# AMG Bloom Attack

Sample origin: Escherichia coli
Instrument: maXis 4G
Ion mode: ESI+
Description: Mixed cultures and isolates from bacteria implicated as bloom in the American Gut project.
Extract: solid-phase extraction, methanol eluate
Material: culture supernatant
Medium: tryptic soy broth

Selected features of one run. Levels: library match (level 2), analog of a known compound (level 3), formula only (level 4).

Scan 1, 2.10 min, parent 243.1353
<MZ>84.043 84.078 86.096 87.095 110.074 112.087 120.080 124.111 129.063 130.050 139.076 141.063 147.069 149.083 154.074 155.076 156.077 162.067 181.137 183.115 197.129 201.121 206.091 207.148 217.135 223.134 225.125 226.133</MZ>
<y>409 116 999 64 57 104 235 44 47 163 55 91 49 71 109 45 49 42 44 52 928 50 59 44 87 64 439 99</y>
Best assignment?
Likely formula C11H18N2O4 ([M+H]+, ion C11H19N2O4+). (p = 0.94).
Candidates for C11H18N2O4 [M+H]+, with the chance of each: CC(C)CC1NC(=O)C(CCC(=O)O)NC1=O (38%); Pyroglutamylleucine, CC(C)CC(NC(=O)C1CCC(=O)N1)C(=O)O (6%); 3-(5-butan-2-yl-3,6-dioxopiperazin-2-yl)propanoic acid, CCC(C)C1NC(=O)C(CCC(=O)O)NC1=O (6%); something else (50%)
Peak assignments: 225.125 C11H17N2O3+ (H2O lost); 197.129 C10H17N2O2+ (CH2O2 lost); 139.076 C8H11O2+ (C3H8N2O2 lost); 130.050 C5H8NO3+ (C6H11NO lost); 124.111 C8H14N+ (C3H5NO4 lost); 120.080 C8H10N+ (C3H9NO4 lost); 86.096 C5H12N+ (C6H7NO4 lost); 84.043 C4H6NO+ (C7H13NO3 lost)

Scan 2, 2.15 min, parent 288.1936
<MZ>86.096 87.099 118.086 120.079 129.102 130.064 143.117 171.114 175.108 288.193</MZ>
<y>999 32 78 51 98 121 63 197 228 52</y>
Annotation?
Likely formula C13H25N3O4 ([M+H]+, ion C13H26N3O4+). (p = 0.98).
Candidates for C13H25N3O4 [M+H]+, with the chance of each: Gly-Val-Leu, CC(C)CC(NC(=O)C(NC(=O)CN)C(C)C)C(=O)O (10%); Gly-Leu-Val, CC(C)CC(NC(=O)CN)C(=O)NC(C(=O)O)C(C)C (8%); Leu-Gly-Val, CC(C)CC(N)C(=O)NCC(=O)NC(C(=O)O)C(C)C (7%); Gly-Ile-Val, CCC(C)C(NC(=O)CN)C(=O)NC(C(=O)O)C(C)C (6%); Gly-Val-Ile, CCC(C)C(NC(=O)C(NC(=O)CN)C(C)C)C(=O)O (5%); something else (64%)
Peak assignments: 288.193 C13H26N3O4+ (precursor); 175.108 C7H15N2O3+ (C6H11NO lost); 171.114 C8H15N2O2+ (C5H11NO2 lost); 143.117 C7H15N2O+ (C6H11NO3 lost); 130.064 C9H8N+ (C4H18N2O4 lost); 129.102 C6H13N2O+ (C7H13NO3 lost); 120.079 C8H10N+ (C5H16N2O4 lost); 118.086 C5H12NO2+ (C8H14N2O2 lost); 86.096 C5H12N+

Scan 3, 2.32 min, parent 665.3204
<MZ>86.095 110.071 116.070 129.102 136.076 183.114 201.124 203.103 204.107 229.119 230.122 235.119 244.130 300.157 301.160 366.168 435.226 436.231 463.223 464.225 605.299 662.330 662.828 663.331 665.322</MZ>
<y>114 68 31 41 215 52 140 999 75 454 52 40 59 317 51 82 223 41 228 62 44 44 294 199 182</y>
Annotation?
Likely formula C30H44N6O11 ([M+H]+, ion C30H45N6O11+). (p = 0.94).
Peak assignments: 201.124 C9H17N2O3+; 183.114 C9H15N2O2+; 136.076 C8H10NO+; 129.102 C6H13N2O+; 110.071 C5H8N3+; 86.095 C5H12N+

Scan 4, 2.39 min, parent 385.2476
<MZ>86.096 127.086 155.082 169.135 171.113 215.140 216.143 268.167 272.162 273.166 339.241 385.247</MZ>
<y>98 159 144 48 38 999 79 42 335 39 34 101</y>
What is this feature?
Likely formula C18H32N4O5 ([M+H]+, ion C18H33N4O5+). (p = 0.99).
Candidates for C18H32N4O5 [M+H]+, with the chance of each: CCC(C)C(N)C(=O)NCC(=O)N1CCCC1C(=O)NC(C(=O)O)C(C)C (in silico) (11%); CC(C)CC(N)C(=O)NCC(=O)N1CCCC1C(=O)NC(C(=O)O)C(C)C (in silico) (11%); something else (78%)
Peak assignments: 385.247 C18H33N4O5+ (precursor); 215.140 C10H19N2O3+ (C8H14N2O2 lost); 169.135 C9H17N2O+; 155.082 C7H11N2O2+; 127.086 C6H11N2O+; 86.096 C5H12N+

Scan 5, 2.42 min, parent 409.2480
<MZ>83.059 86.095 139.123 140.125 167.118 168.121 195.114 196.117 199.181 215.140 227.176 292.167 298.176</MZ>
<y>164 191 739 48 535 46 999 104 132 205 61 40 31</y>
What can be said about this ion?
Likely formula C20H32N4O5 ([M+H]+, ion C20H33N4O5+). (p = 0.98).
Candidates for C20H32N4O5 [M+H]+, with the chance of each: CC(C)C(NC(=O)C1CCCN1C(=O)C1CCCN1C(=O)C1CCCN1)C(=O)O (in silico) (7%); CC(C)C(NC(=O)C1CCCN1C(=O)C1CCCN1)C(=O)N1CCCC1C(=O)O (in silico) (5%); something else (88%)
Peak assignments: 227.176 C12H23N2O2+ (C8H10N2O3 lost); 215.140 C10H19N2O3+ (C10H14N2O2 lost); 199.181 C11H23N2O+; 195.114 C10H15N2O2+; 167.118 C9H15N2O+; 139.123 C8H15N2+; 86.095 C5H12N+; 83.059 C4H7N2+

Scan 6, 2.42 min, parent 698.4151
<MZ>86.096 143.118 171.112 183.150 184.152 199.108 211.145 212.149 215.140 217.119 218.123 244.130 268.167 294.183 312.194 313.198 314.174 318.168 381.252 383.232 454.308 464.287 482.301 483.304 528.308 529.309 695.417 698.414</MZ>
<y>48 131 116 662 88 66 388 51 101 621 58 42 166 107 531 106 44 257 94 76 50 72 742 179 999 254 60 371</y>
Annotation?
Likely formula C32H55N7O10 ([M+H]+, ion C32H56N7O10+). (p = 0.98).
Peak assignments: 698.414 C32H56N7O10+ (precursor); 215.140 C10H19N2O3+; 211.145 C11H19N2O2+; 199.108 C9H15N2O3+; 183.150 C10H19N2O+; 171.112 C8H15N2O2+; 143.118 C7H15N2O+; 86.096 C5H12N+

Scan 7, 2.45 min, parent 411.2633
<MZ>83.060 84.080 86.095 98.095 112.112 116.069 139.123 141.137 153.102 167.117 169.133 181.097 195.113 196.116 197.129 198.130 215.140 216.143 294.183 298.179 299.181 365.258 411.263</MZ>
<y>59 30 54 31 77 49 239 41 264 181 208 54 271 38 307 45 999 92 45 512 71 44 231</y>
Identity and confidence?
Likely formula C20H34N4O5 ([M+H]+, ion C20H35N4O5+). (p = 0.93).
Peak assignments: 411.263 C20H35N4O5+ (precursor); 298.179 C19H24NO2+ (CH11N3O3 lost); 215.140 C10H19N2O3+ (C10H16N2O2 lost); 197.129 C10H17N2O2+; 195.113 C10H15N2O2+; 181.097 C9H13N2O2+; 169.133 C9H17N2O+; 167.117 C9H15N2O+; 153.102 C8H13N2O+; 141.137 C8H17N2+; 139.123 C8H15N2+; 112.112 C7H14N+; 86.095 C5H12N+; 83.060 C4H7N2+

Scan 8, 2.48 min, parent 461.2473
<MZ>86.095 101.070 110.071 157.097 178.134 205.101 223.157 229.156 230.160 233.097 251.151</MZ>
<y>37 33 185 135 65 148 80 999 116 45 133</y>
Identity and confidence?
The ion is C20H37N4O6S+. Class: Carboxylic acids and derivatives. (p = 1.00).
Peak assignments: 178.134 C10H16N3+; 157.097 C7H13N2O2+; 110.071 C5H8N3+

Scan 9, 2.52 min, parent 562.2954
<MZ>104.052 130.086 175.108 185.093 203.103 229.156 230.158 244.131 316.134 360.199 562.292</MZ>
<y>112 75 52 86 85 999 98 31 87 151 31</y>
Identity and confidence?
Likely formula C24H43N5O8S ([M+H]+, ion C24H44N5O8S+). (p = 0.90).
Peak assignments: 562.292 C24H44N5O8S+ (precursor); 316.134 C13H22N3O4S+; 203.103 C8H15N2O4+; 185.093 C8H13N2O3+; 175.108 C7H15N2O3+; 130.086 C6H12NO2+; 104.052 C4H10NS+

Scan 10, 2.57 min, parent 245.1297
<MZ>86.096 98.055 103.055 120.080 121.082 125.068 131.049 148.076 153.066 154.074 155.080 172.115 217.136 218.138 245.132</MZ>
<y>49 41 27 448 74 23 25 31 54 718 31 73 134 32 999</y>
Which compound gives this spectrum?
No confident match or formula.

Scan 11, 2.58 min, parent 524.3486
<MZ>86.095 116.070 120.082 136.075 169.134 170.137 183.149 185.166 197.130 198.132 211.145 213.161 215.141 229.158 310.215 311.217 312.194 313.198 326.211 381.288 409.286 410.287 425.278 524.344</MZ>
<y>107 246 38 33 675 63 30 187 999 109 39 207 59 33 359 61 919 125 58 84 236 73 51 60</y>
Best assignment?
Likely formula C26H45N5O6 ([M+H]+, ion C26H46N5O6+). Class: Polypeptides. (p = 0.98).
Candidates for C26H45N5O6 [M+H]+, with the chance of each: CC(C)CC(NC(=O)C(N)C(C)C)C(=O)N1CCCC1C(=O)NC(C(=O)N1CCCC1C(=O)O)C(C)C (45%); CCC(C)C(NC(=O)C(N)C(C)C)C(=O)N1CCCC1C(=O)NC(C(=O)N1CCCC1C(=O)O)C(C)C (in silico) (5%); something else (50%)
Peak assignments: 524.344 C26H46N5O6+ (precursor); 312.194 C15H26N3O4+; 215.141 C15H19O+; 213.161 C11H21N2O2+; 197.130 C10H17N2O2+; 185.166 C10H21N2O+; 169.134 C9H17N2O+; 116.070 C5H10NO2+; 86.095 C5H12N+

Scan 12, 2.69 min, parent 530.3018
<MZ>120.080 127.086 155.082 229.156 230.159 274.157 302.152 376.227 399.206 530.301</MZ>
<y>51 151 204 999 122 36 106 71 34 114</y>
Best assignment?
Likely formula C27H39N5O6 ([M+H]+, ion C27H40N5O6+). Class: Polypeptides. (p = 0.98).
Candidates for C27H39N5O6 [M+H]+, with the chance of each: CCC(C)C(NC(=O)C1CCCN1C(=O)C(Cc1ccccc1)NC(=O)C1CCCN1C(=O)CN)C(=O)O (49%); CC(C)CC(NC(=O)C1CCCN1C(=O)C(Cc1ccccc1)NC(=O)C1CCCN1C(=O)CN)C(=O)O (21%); something else (30%)
Peak assignments: 530.301 C27H40N5O6+ (precursor); 376.227 C25H30NO2+ (C2H10N4O4 lost); 302.152 C16H20N3O3+; 155.082 C7H11N2O2+; 127.086 C6H11N2O+; 120.080 C8H10N+

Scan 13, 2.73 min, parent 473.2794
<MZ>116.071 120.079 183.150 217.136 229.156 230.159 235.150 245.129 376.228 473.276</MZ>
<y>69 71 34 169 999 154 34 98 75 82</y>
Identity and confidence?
Likely formula C25H36N4O5 ([M+H]+, ion C25H37N4O5+). Class: Polypeptides. (p = 0.97).
Candidates for C25H36N4O5 [M+H]+, with the chance of each: CCC(C)C(NC(=O)C1CCCN1C(=O)C(Cc1ccccc1)NC(=O)C1CCCN1)C(=O)O (in silico) (19%); CC(C)CC(NC(=O)C1CCCN1C(=O)C(Cc1ccccc1)NC(=O)C1CCCN1)C(=O)O (in silico) (3%); something else (78%)
Peak assignments: 473.276 C25H37N4O5+ (precursor); 245.129 C14H17N2O2+; 120.079 C8H10N+; 116.071 C5H10NO2+

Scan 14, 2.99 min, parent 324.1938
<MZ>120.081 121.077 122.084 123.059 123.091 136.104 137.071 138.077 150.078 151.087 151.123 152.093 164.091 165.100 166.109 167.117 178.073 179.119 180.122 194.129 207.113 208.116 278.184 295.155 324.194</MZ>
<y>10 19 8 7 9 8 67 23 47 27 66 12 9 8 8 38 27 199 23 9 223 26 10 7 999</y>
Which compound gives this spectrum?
Likely formula C16H25N3O4 ([M+H]+, ion C16H26N3O4+). (p = 0.99).
Peak assignments: 324.194 C16H26N3O4+ (precursor); 278.184 C15H24N3O2+ (CH2O2 lost); 207.113 C11H15N2O2+ (C5H11NO2 lost); 179.119 C10H15N2O+ (C6H11NO3 lost); 167.117 C9H15N2O+ (C7H11NO3 lost); 164.091 C6H14NO4+ (C10H12N2 lost); 151.123 C9H15N2+ (C7H11NO4 lost); 151.087 C8H11N2O+ (C8H15NO3 lost); 137.071 C7H9N2O+ (C9H17NO3 lost); 121.077 C7H9N2+; 120.081 C8H10N+

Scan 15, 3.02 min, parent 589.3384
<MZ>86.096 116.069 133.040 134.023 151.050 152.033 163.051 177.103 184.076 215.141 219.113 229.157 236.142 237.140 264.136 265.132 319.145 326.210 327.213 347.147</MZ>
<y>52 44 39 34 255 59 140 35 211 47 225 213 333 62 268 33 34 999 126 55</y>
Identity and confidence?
Likely formula C29H44N6O7 ([M+H]+, ion C29H45N6O7+). (p = 0.93).
Peak assignments: 237.140 C16H17N2+; 236.142 C17H18N+; 229.157 C16H21O+; 219.113 C12H15N2O2+; 184.076 C12H10NO+; 163.051 C8H7N2O2+; 152.033 C7H6NO3+; 151.050 C7H7N2O2+; 116.069 C5H10NO2+; 86.096 C5H12N+

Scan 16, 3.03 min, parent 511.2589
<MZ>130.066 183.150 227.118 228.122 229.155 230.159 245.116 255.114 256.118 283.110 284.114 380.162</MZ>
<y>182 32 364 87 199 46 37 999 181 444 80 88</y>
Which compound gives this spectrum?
Likely formula C27H34N4O6 ([M+H]+, ion C27H35N4O6+). (p = 0.94).
Peak assignments: 283.110 C16H15N2O3+; 229.155 C11H21N2O3+; 227.118 C14H15N2O+; 130.066 C9H8N+

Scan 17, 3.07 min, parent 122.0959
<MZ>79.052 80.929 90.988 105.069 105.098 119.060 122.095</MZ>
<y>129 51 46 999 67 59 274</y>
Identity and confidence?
The ion is C8H12N+. (p = 0.99).
Peak assignments: 122.095 C8H12N+ (precursor); 105.069 C8H9+ (NH3 lost)

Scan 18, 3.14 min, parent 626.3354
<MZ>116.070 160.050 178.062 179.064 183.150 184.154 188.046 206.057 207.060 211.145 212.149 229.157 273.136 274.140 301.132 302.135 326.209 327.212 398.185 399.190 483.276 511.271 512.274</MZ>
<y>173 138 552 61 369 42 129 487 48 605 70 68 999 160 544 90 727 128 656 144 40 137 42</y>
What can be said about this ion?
Likely formula C31H43N7O7 ([M+H]+, ion C31H44N7O7+). Class: Carboxylic acids and derivatives. (p = 0.96).
Peak assignments: 211.145 C11H19N2O2+; 188.046 C9H6N3O2+; 183.150 C10H19N2O+; 178.062 C8H8N3O2+; 160.050 C8H6N3O+; 116.070 C5H10NO2+

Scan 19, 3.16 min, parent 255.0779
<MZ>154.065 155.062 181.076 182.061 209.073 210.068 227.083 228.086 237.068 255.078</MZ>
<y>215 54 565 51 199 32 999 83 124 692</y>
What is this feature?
Likely formula C14H10N2O3 ([M+H]+, ion C14H11N2O3+). (p = 0.97).
Candidates for C14H10N2O3 [M+H]+, with the chance of each: 9H-Pyrido(3,4-b)indole-3-carboxylic acid, 1-acetyl-, CC(=O)c1nc(C(=O)O)cc2c1[nH]c1ccccc12 (15%); O=C(O)c1cc2c([nH]c3ccccc32)c(C=CO)n1 (in silico) (10%); something else (75%)
Peak assignments: 255.078 C14H11N2O3+ (precursor); 227.083 C13H11N2O2+ (CO lost); 182.061 C12H8NO+ (C2H3NO2 lost); 181.076 C12H9N2+ (C2H2O3 lost); 154.065 C11H8N+ (C3H3NO3 lost)

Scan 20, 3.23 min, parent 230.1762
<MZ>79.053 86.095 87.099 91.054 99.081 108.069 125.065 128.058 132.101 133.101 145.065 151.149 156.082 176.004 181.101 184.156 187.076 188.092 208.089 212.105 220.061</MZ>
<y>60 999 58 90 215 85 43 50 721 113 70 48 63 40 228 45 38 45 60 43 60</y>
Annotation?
Likely formula C12H23NO3 ([M+H]+, ion C12H24NO3+). Class: Carboxylic acids and derivatives. (p = 0.95).
Peak assignments: 151.149 C11H19+ (CH5NO3 lost); 133.101 C10H13+ (C2H11NO3 lost); 132.101 C6H14NO2+ (C6H10O lost); 99.081 C6H11O+ (C6H13NO2 lost); 91.054 C7H7+ (C5H17NO3 lost); 86.095 C5H12N+ (C7H12O3 lost); 79.053 C6H7+ (C6H17NO3 lost)

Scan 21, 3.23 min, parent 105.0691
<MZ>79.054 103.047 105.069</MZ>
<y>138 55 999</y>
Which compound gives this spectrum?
The ion is C8H9+. (p = 1.00).
Peak assignments: 105.069 C8H9+ (precursor); 79.054 C6H7+ (C2H2 lost)

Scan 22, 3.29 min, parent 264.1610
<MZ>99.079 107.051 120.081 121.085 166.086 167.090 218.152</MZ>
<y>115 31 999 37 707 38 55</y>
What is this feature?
[M+H]+ of Phe-C6:0 (C15H21NO3); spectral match. CCCCCC(=O)NC(Cc1ccccc1)C(=O)O.
Peak assignments: 218.152 C14H20NO+ (CH2O2 lost); 166.086 C9H12NO2+ from *NC(Cc1ccccc1)C(=O)O; 120.081 C8H10N+ phenylalanine immonium; 99.079 C6H11O+ from *C(=O)CCCCC

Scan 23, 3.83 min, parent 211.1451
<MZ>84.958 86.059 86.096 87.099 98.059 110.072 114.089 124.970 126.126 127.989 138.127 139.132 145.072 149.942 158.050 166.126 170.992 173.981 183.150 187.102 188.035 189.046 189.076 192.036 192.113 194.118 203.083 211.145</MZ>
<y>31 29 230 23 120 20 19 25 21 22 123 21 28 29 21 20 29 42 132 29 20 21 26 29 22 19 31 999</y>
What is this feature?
The ion is C11H19N2O2+. (p = 0.98).
Candidates for C11H18N2O2 [M+H]+, with the chance of each: Cyclo(proline-leucine), CC(C)CC1NC(=O)C2CCCN2C1=O (20%); something else (80%)
Peak assignments: 211.145 C11H19N2O2+ (precursor); 194.118 C11H16NO2+ (NH3 lost); 183.150 C10H19N2O+ (CO lost); 138.127 C9H16N+ (C2H3NO2 lost); 114.089 C6H12NO+ (C5H7NO lost); 98.059 C5H8NO+ (C6H11NO lost); 86.096 C5H12N+ (C6H7NO2 lost); 86.059 C4H8NO+ (C7H11NO lost)

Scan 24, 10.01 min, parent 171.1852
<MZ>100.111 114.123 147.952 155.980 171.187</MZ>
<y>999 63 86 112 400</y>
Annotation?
Likely formula C10H22N2 ([M+H]+, ion C10H23N2+). (p = 0.92).
Peak assignments: 171.187 C10H23N2+ (precursor); 100.111 C6H14N+ (C4H9N lost)
